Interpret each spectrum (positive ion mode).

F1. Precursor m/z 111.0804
41.0377 37 [C3H5+] / 43.0168 39 [C2H3O+] / 43.0528 3 / 51.0232 5 [C4H3+] / 55.0174 9 [C3H3O+] / 55.0534 100 [C4H7+] / 56.9436 5 / 57.0334 11 [C3H5O+] / 62.9892 10 / 65.0363 6 / 67.0539 7 [C5H7+] / 69.0315 4 / 69.9327 3 / 69.9854 6 / 77.0382 22 [C6H5+] / 83.0116 7 / 83.0603 4 / 98.9606 3
C7H11O+; most likely C7H10O as [M+H]+. No structure assigned. Estimated probability 0.91. tR 283 s.

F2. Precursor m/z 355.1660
120.0424 5 / 196.1120 57 [C14H14N+] / 198.1286 6 / 210.1273 4 [C15H16N+] / 225.1368 9 [C15H17N2+] / 227.1513 4 / 254.1180 13 [C16H16NO2+] / 271.1437 100 [C16H19N2O2+] / 337.1058 4 / 355.1645 57 [C20H23N2O4+ precursor]
C20H23N2O4+; most likely C20H22N2O4 as [M+H]+. No structure assigned. Estimated probability 0.98. tR 315 s.

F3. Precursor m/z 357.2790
55.0537 43 [C4H7+] / 57.0694 22 [C4H9+] / 67.0534 32 [C5H7+] / 79.0536 21 [C6H7+] / 81.0701 35 [C6H9+] / 91.0534 27 [C7H7+] / 93.0693 100 [C7H9+] / 95.0861 28 [C7H11+] / 101.0590 53 [C5H9O2+] / 109.1009 24 [C8H13+] / 113.0586 16 [C6H9O2+] / 119.0850 63 [C9H11+] / 123.1176 17 / 133.1014 25 [C10H13+] / 135.0800 48 [C9H11O+] / 145.1003 25 [C11H13+] / 149.1338 18 / 173.1310 25 [C13H17+] / 183.1163 18 [C14H15+] / 187.1500 43 / 189.1637 19 [C14H21+] / 295.2447 18
Ion formula probably C24H37O2+. Estimated probability 0.80. tR 401 s.

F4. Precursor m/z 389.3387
43.0169 4 / 60.0442 69 [C2H6NO+] / 70.0286 24 [C3H4NO+] / 81.0696 4 / 87.0549 40 [C3H7N2O+] / 88.0386 100 [C3H6NO2+] / 95.0852 3 / 97.1007 4 / 276.2677 6 [C19H34N+] / 277.2529 3 / 294.2787 35 [C19H36NO+] / 312.2892 12 [C19H38NO2+] / 318.2789 16 [C21H36NO+] / 335.3062 4 / 336.2900 21 [C21H38NO2+] / 353.3159 4 [C21H41N2O2+] / 354.2999 22 [C21H40NO3+] / 371.3266 47 [C21H43N2O3+] / 389.3373 82 [C21H45N2O4+ precursor]
The ion is C21H45N2O4+. Estimated probability 0.92. tR 310 s.

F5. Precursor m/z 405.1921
43.0169 18 [C2H3O+] / 53.0383 26 [C4H5+] / 79.0536 17 [C6H7+] / 81.0327 16 [C5H5O+] / 83.0488 100 [C5H7O+] / 91.0538 22 [C7H7+] / 93.0692 22 [C7H9+] / 95.0490 24 [C6H7O+] / 105.0335 28 [C7H5O+] / 105.0694 22 [C8H9+] / 111.0796 52 [C7H11O+] / 119.0490 28 [C8H7O+] / 125.0232 27 / 125.0586 17 [C7H9O2+] / 128.0614 35 [C10H8+•] / 139.0388 59 [C7H7O3+] / 143.0846 20 [C11H11+] / 153.0703 17 [C12H9+] / 171.0813 23 / 191.0712 19 / 198.0665 26 [C13H10O2+•] / 231.1013 22
Formula C22H28O7, ion [M+H]+. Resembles Asteltoxin C (COc1cc(=O)oc(C=CC=CC=CC2OC3OC(C)C(C)(O)C3(C)C2O)c1C) but not peak for peak; possibly an isomer. (Organoheterocyclic compounds > Furofurans). tR 303 s.

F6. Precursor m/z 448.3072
76.0382 29 [C2H6NO2+] / 85.0636 24 [C5H9O+] / 93.0697 36 [C7H9+] / 119.0860 43 [C9H11+] / 149.0946 31 [C10H13O+] / 158.9933 26 / 159.1160 81 [C12H15+] / 171.1145 33 / 183.1179 85 / 185.1327 38 [C14H17+] / 187.1100 47 [C13H15O+] / 189.1272 26 [C13H17O+] / 209.1322 100 [C16H17+] / 215.1776 23 [C16H23+] / 225.1617 34 [C17H21+] / 227.1418 35 [C16H19O+] / 239.1789 36 [C18H23+] / 247.1438 26 / 253.1940 30 [C19H25+] / 293.2244 31 / 295.2031 31 / 337.2546 37
[M+H-H2O]+ of C26H43NO6: glycocholic acid, CC(CCC(=O)NCC(=O)O)C1CCC2C3C(O)CC4CC(O)CCC4(C)C3CC(O)C12C, or an isomer much like it. Likely class: Steroids and steroid derivatives. Estimated probability 0.92. tR 307 s.
Ranked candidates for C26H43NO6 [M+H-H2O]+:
glycocholic acid, CC(CCC(=O)NCC(=O)O)C1CCC2C3C(O)CC4CC(O)CCC4(C)C3CC(O)C12C (20%)
glycohyocholic acid, CC(CCC(=O)NCC(=O)O)C1CCC2C3C(O)C(O)C4CC(O)CCC4(C)C3CCC12C (7%)
something else (73%)

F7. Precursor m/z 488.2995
98.0210 4 [C2H5NNaO2+] / 133.0260 3 / 157.0993 4 / 186.2195 3 / 390.2638 6 / 395.2553 3 / 397.2647 2 / 399.2297 2 / 413.2660 51 / 434.2524 4 / 452.2750 9 / 453.2805 2 / 456.2433 2 / 470.2876 48 [C26H41NNaO5+] / 488.2970 100 [C26H43NNaO6+ precursor]
[M+Na]+, C26H43NO6, CC(CCC(=O)NCC(=O)O)C1CCC2C3C(O)CC4CC(O)CCC4(C)C3CC(O)C12C, glycocholic acid [level 2]. Class: Steroids and steroid derivatives. tR 305 s.

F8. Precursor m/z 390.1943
69.0439 12 [C3H5N2+] / 69.0692 9 [C5H9+] / 85.0387 7 [C3H5N2O+] / 97.0393 4 [C4H5N2O+] / 106.0387 5 [C5H4N3+] / 108.0551 26 [C5H6N3+] / 109.0635 11 [C7H9O+] / 110.0700 4 [C5H8N3+] / 120.0557 4 [C6H6N3+] / 125.0338 4 [C5H5N2O2+] / 130.0646 20 [C9H8N+] / 137.0809 5 [C6H9N4+] / 142.0645 5 [C10H8N+] / 162.0288 17 [C7H4N3O2+] / 163.0613 15 [C7H7N4O+] / 165.0773 26 [C7H9N4O+] / 182.0966 7 / 183.1036 5 / 192.0639 28 [C8H8N4O2+•] / 193.0725 100 [C8H9N4O2+] / 198.1277 12 [C14H16N+] / 322.1317 4
Putatively Roquefortine C (C22H23N5O2, [M+H]+): c1(C=C2NC(=O)C3CC4(C(C)(C)C=C)c5ccccc5NC4N3C2=O)c[nH]cn1 The spectrum does not separate it from C=CC(C)(C)C12Cc3c(O)nc(Cc4c[nH]cn4)c(=O)n3C1Nc1ccccc12. (Organoheterocyclic compounds > Indoles and derivatives). tR 287 s.

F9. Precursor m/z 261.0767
77.0384 5 [C6H5+] / 79.0535 4 / 93.0695 17 [C7H9+] / 99.0059 5 / 121.0638 100 [C8H9O+] / 122.0679 3 / 123.0069 15 / 139.0016 5 / 147.0798 4 [C10H11O+] / 159.0805 6 [C11H11O+] / 163.0761 4 / 166.9971 32 / 169.0647 3 / 173.0613 4 / 191.0715 4 / 199.0748 4 [C13H11O2+] / 201.0541 21 [C12H9O3+] / 215.0713 14 / 243.0650 26 [C14H11O4+] / 261.0753 17 [C14H13O5+ precursor]
The ion is C14H13O5+. Estimated probability 1.00. tR 272 s.

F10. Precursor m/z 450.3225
76.0395 10 [C2H6NO2+] / 109.0997 3 / 147.1170 3 / 158.0835 3 / 175.1494 5 / 201.1637 7 [C15H21+] / 203.1790 4 / 215.1794 9 [C16H23+] / 238.1417 7 [C13H20NO3+] / 266.1748 3 / 309.1204 16 / 321.2577 14 [C24H33+] / 339.2685 24 [C24H35O+] / 414.2998 100 [C26H40NO3+] / 415.3040 5 / 419.1193 4
[M+H]+ of C26H43NO5. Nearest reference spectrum Glycoursodeoxycholic acid, CC(CCC(=O)NCC(=O)O)C1CCC2C3C(O)CC4CC(O)CCC4(C)C3CCC12C; the fit is partial, so an isomer is as likely. Could also be glycodeoxycholic acid (CC(CCC(=O)NCC(=O)O)C1CCC2C3CCC4CC(O)CCC4(C)C3CC(O)C12C). (Steroids and steroid derivatives). tR 347 s.

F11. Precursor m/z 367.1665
43.0170 5 [C2H3O+] / 98.0594 8 [C5H8NO+] / 120.0809 4 [C8H10N+] / 125.0228 5 [C6H5O3+] / 140.0703 14 [C7H10NO2+] / 146.0596 4 [C9H8NO+] / 148.0754 19 [C9H10NO+] / 160.0760 100 [C10H10NO+] / 162.0907 9 [C10H12NO+] / 182.0811 14 [C9H12NO3+] / 184.0762 6 [C12H10NO+] / 190.0861 10 [C11H12NO2+] / 192.0649 8 [C10H10NO3+] / 210.0896 4 / 211.0985 4 / 221.0836 4 / 226.1231 30 [C15H16NO+] / 238.1220 6 [C16H16NO+] / 262.1219 4 / 266.1174 4 [C17H16NO2+] / 279.1490 4 [C18H19N2O+] / 307.1451 5
C21H23N2O4+; most likely C21H22N2O4 as [M+H]+. No structure assigned. Estimated probability 0.93. tR 399 s.
Ranked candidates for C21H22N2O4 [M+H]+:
Speradine a, CC(=O)C1=C(O)C2C3C4C(=O)N(C)c5cccc(c54)CC3C(C)(C)N2C1=O (42%)
something else (58%)

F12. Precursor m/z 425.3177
67.0535 10 [C5H7+] / 79.0539 8 [C6H7+] / 81.0699 11 [C6H9+] / 109.0993 6 / 176.0435 8 / 186.1147 7 / 187.1223 6 [C12H15N2+] / 196.1011 5 / 197.1074 47 [C13H13N2+] / 198.1147 7 / 210.1168 9 / 211.1233 18 [C14H15N2+] / 212.1312 100 [C14H16N2+•] / 213.1391 17 [C14H17N2+] / 225.1384 7 [C15H17N2+] / 253.1705 10 [C17H21N2+] / 267.1852 20 [C18H23N2+] / 281.1992 7 [C19H25N2+] / 354.2247 8 / 355.2362 5 [C22H31N2O2+] / 369.2524 14 [C23H33N2O2+] / 425.3171 13 [C27H41N2O2+ precursor]
C27H41N2O2+; most likely C27H40N2O2 as [M+H]+. No structure assigned. Estimated probability 0.74. tR 407 s.

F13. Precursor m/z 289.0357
43.0166 6 [C2H3O+] / 53.0011 16 [C3HO+] / 55.0534 7 / 67.0170 22 [C4H3O+] / 68.9969 7 [C3HO2+] / 89.0374 6 [C7H5+] / 103.0172 34 / 115.0551 7 / 129.0328 9 [C9H5O+] / 131.0123 25 / 131.0486 14 / 137.0230 73 [C7H5O3+] / 143.0481 15 [C10H7O+] / 159.0435 25 [C10H7O2+] / 171.0423 19 [C11H7O2+] / 187.0390 69 [C11H7O3+] / 199.0380 14 [C12H7O3+] / 201.0190 23 / 215.0339 37 [C12H7O4+] / 227.0334 10 [C13H7O4+] / 243.0290 100 [C13H7O5+] / 271.0240 17
The ion is C14H9O7+. Estimated probability 1.00. tR 318 s.

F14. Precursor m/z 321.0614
53.0018 4 / 67.0171 5 [C4H3O+] / 131.0129 7 / 137.0227 18 [C7H5O3+] / 159.0437 6 [C10H7O2+] / 171.0448 5 / 187.0390 13 [C11H7O3+] / 201.0184 5 / 215.0344 16 [C12H7O4+] / 227.0333 10 [C13H7O4+] / 243.0289 100 [C13H7O5+] / 271.0236 61
C15H13O8+; most likely C15H12O8 as [M+H]+. No structure assigned. Estimated probability 0.99. tR 318 s.

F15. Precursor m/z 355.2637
81.0701 6 [C6H9+] / 83.0487 5 [C5H7O+] / 95.0847 7 [C7H11+] / 101.0589 7 [C5H9O2+] / 107.0852 12 [C8H11+] / 123.0796 7 [C8H11O+] / 133.1004 9 [C10H13+] / 147.1151 7 / 157.1006 7 [C12H13+] / 159.1166 9 [C12H15+] / 161.1318 6 [C12H17+] / 185.1317 8 [C14H17+] / 199.1473 5 [C15H19+] / 209.1327 5 [C16H17+] / 213.1633 13 [C16H21+] / 227.1414 12 [C16H19O+] / 227.1781 9 [C17H23+] / 245.1529 7 [C16H21O2+] / 255.2101 5 [C19H27+] / 259.1684 9 [C17H23O2+] / 273.1844 6 [C18H25O2+] / 355.2624 100 [C24H35O2+ precursor]
The ion is C24H35O2+. Likely class: Steroids and steroid derivatives. Estimated probability 1.00. tR 341 s.

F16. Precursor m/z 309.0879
81.0692 5 / 91.0532 5 [C7H7+] / 161.0217 6 [C9H5O3+] / 167.0731 6 / 168.0764 8 / 178.0644 6 [C13H8N+] / 180.0811 23 [C13H10N+] / 190.0658 8 / 193.0779 5 / 204.0676 17 [C14H8N2+•] / 205.0745 41 [C14H9N2+] / 206.0838 100 [C14H10N2+•] / 207.0927 15 / 208.0778 6 / 216.0687 15 [C15H8N2+•] / 217.0770 9 / 221.0680 11 / 232.0637 12 [C15H8N2O+•] / 234.0760 14 / 235.0852 6 [C15H11N2O+] / 236.0679 6 / 263.0826 13
C17H13N2O4+; most likely C17H12N2O4 as [M+H]+. No structure assigned. Estimated probability 0.97. tR 268 s.
Ranked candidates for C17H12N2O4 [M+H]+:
Flazin, O=C(O)c1cc2c([nH]c3ccccc32)c(-c2ccc(CO)o2)n1 (47%)
O=C1c2ccncc2-c2[nH]c(=O)c3cc(CO)c(CO)cc3c21 (8%)
O=C1c2ncccc2-c2[nH]c(=O)c3cc(CO)c(CO)cc3c21 (7%)
O=C1c2cnccc2-c2[nH]c(=O)c3cc(CO)c(CO)cc3c21 (6%)
Cc1c(C(=O)O)cc2n(c1=O)C(O)c1cc3ccccc3nc1-2 (in silico) (3%)
something else (29%)

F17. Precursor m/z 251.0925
43.0166 35 [C2H3O+] / 55.0172 12 [C3H3O+] / 55.0543 10 [C4H7+] / 67.0535 48 [C5H7+] / 69.0331 22 [C4H5O+] / 93.0691 48 [C7H9+] / 110.9768 10 / 111.0800 100 [C7H11O+] / 119.0844 9 [C9H11+] / 121.0635 36 [C8H9O+] / 125.0235 91 [C6H5O3+] / 135.0799 25 [C9H11O+] / 141.0173 90 [C6H5O4+] / 145.0647 14 [C10H9O+] / 163.0752 47 [C10H11O2+] / 183.0282 12 [C8H7O5+] / 187.0757 12 [C12H11O2+] / 191.0336 9 [C10H7O4+] / 191.0691 80 [C11H11O3+] / 205.0867 16 / 215.0698 34 [C13H11O3+] / 233.0807 37 [C13H13O4+]
C13H15O5+; most likely C13H14O5 as [M+H]+. No structure assigned. Estimated probability 0.94. tR 284 s.

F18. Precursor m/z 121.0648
55.0175 6 [C3H3O+] / 77.0384 72 [C6H5+] / 91.0537 51 [C7H7+] / 93.0693 100 [C7H9+] / 103.0539 5 [C8H7+] / 121.0642 59 [C8H9O+ precursor]
The ion is C8H9O+. Likely class: Benzene and substituted derivatives. Estimated probability 1.00. tR 271 s.

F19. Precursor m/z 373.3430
60.0439 7 [C2H6NO+] / 69.0690 14 [C5H9+] / 87.0546 11 [C3H7N2O+] / 88.0381 10 [C3H6NO2+] / 93.0672 7 / 95.0839 7 / 97.0996 9 / 133.1005 7 [C10H13+] / 149.1304 8 / 156.1389 8 / 166.1223 7 [C10H16NO+] / 215.1777 8 / 261.2567 7 [C19H33+] / 278.2849 32 [C19H36N+] / 294.3146 9 [C20H40N+] / 296.2950 100 [C19H38NO+] / 320.2945 58 [C21H38NO+] / 332.1714 8 / 337.3212 39 [C21H41N2O+] / 338.3052 81 [C21H40NO2+] / 355.3323 39 [C21H43N2O2+] / 373.3411 35 [C21H45N2O3+ precursor]
C21H45N2O3+; most likely C21H44N2O3 as [M+H]+. No structure assigned. Likely class: Fatty Acyls. Estimated probability 0.90. tR 329 s.

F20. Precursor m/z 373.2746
41.0380 37 [C3H5+] / 55.0535 100 [C4H7+] / 79.0537 64 [C6H7+] / 81.0695 76 [C6H9+] / 83.0858 87 [C6H11+] / 105.0697 42 [C8H9+] / 107.0843 40 [C8H11+] / 117.0694 36 [C9H9+] / 119.0860 29 [C9H11+] / 131.0847 71 [C10H11+] / 133.1010 37 [C10H13+] / 143.0842 69 [C11H11+] / 144.0925 41 [C11H12+•] / 145.1013 59 [C11H13+] / 149.1329 30 [C11H17+] / 159.1158 51 [C12H15+] / 173.1308 55 [C13H17+] / 185.1300 32 / 197.1330 34 [C15H17+] / 215.1768 52 / 239.1797 52 [C18H23+] / 298.1970 35
Formula only (level 4): ion C24H37O3+; adduct uncertain. tR 346 s.

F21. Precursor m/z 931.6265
412.2827 8 [C26H38NO3+] / 412.9763 1 / 413.2868 2 / 427.1735 1 / 430.2931 8 [C26H40NO4+] / 448.3057 10 [C26H42NO5+] / 466.3163 31 [C26H44NO6+] / 466.9426 1 / 467.3179 4 / 467.7644 1 / 527.1913 2 / 581.1257 1 / 913.6025 2 / 931.6257 100 [C52H87N2O12+ precursor]
The ion is C52H87N2O12+. Likely class: Steroids and steroid derivatives. Estimated probability 0.99. tR 307 s.

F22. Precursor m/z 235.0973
41.0374 19 [C3H5+] / 43.0170 22 [C2H3O+] / 43.0531 13 [C3H7+] / 45.0323 7 [C2H5O+] / 55.0175 100 [C3H3O+] / 55.0533 22 [C4H7+] / 65.0374 11 [C5H5+] / 68.9970 12 [C3HO2+] / 69.0330 19 [C4H5O+] / 77.0385 59 [C6H5+] / 79.0538 71 [C6H7+] / 91.0535 67 [C7H7+] / 93.0690 28 [C7H9+] / 103.0533 8 [C8H7+] / 105.0689 13 [C8H9+] / 107.0477 7 [C7H7O+] / 107.0847 7 [C8H11+] / 109.0269 11 [C6H5O2+] / 115.0527 21 / 116.0613 21 [C9H8+•] / 128.0620 34 [C10H8+•] / 152.0620 11 [C12H8+•]
The ion is C13H15O4+. Estimated probability 1.00. tR 286 s.

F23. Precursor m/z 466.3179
158.0800 3 / 319.2415 4 [C24H31+] / 337.2532 17 [C24H33O+] / 412.2840 100 [C26H38NO3+] / 430.2949 93 [C26H40NO4+] / 431.2973 3 / 448.3055 47 [C26H42NO5+] / 466.3159 25 [C26H44NO6+ precursor]
Putatively glycocholic acid (C26H43NO6, [M+H]+): CC(CCC(=O)NCC(=O)O)C1CCC2C3C(O)CC4CC(O)CCC4(C)C3CC(O)C12C Isomers are not excluded. Compound class: Lipids and lipid-like molecules / Steroids and steroid derivatives. tR 308 s.

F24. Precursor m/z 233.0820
43.0169 64 [C2H3O+] / 51.0222 4 / 53.0010 46 [C3HO+] / 55.0534 9 [C4H7+] / 67.0533 14 [C5H7+] / 79.0536 11 [C6H7+] / 91.0531 12 [C7H7+] / 95.0850 49 / 107.0848 6 / 116.0619 4 / 117.0695 3 / 120.9914 10 / 125.0231 9 [C6H5O3+] / 131.0851 5 [C10H11+] / 133.0275 4 / 135.0795 10 [C9H11O+] / 139.0022 100 / 140.0343 4 / 143.0837 4 / 145.0651 19 [C10H9O+] / 205.0831 6 / 215.0709 5 [C13H11O3+]
Ion formula probably C13H13O4+. Estimated probability 0.88. tR 302 s.

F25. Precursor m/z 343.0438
267.0268 22 / 293.0055 25 / 311.0162 100 [C14H8NaO7+] / 343.0428 34 [C15H12NaO8+ precursor]
C15H12NaO8+; most likely C15H12O8 as [M+Na]+. No structure assigned. Estimated probability 0.99. tR 320 s.
Ranked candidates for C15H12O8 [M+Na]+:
COC1OC(C)=Cc2oc3cc(O)c(O)c(C(=O)O)c3c(=O)c21 (10%)
something else (90%)

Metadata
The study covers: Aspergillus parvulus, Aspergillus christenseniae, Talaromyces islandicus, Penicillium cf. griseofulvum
MS platform: 6545 Q-TOF LC/MS
Data set: Production of fungal quinones - problems and prospects MS data
